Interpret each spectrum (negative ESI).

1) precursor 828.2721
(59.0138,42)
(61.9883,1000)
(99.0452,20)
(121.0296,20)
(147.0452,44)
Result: Not annotated. Collision energy 27.5.

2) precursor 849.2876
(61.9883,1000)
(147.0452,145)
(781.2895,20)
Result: No confident match or formula. Collision energy 27.5.

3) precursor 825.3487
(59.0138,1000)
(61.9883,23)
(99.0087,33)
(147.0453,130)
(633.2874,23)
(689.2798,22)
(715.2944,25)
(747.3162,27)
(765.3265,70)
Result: No confident match or formula. Collision energy 27.5.

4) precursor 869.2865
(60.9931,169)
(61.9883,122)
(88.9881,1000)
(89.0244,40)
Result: Unknown. Collision energy 27.5.

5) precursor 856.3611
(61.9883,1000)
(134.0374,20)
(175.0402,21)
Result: Unassigned. Collision energy 27.5.

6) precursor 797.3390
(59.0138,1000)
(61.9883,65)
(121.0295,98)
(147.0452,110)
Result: No confident match or formula. Collision energy 27.5.

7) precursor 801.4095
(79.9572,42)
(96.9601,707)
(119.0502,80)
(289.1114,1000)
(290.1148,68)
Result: Not annotated. Collision energy 27.5.

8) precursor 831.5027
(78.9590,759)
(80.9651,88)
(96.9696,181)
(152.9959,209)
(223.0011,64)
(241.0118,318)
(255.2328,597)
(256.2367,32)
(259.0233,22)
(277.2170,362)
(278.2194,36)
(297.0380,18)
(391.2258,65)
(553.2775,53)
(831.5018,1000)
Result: Head-group and chain ions give phosphatidylinositol: PI 16:0_18:3, C43H77O13P, [M-H]-. Collision energy 27.5.
Annotated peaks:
- m/z 78.9590 O3P-
- m/z 96.9696 H2O4P-
- m/z 152.9959 C3H6O5P-
- m/z 223.0011 C6H8O7P-
- m/z 241.0118 C6H10O8P-
- m/z 255.2328 C16H31O2-
- m/z 391.2258 C19H36O6P-
- m/z 831.5018 precursor

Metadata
Species named by the depositors: Melia azedarach
MS platform: Q Exactive
Project: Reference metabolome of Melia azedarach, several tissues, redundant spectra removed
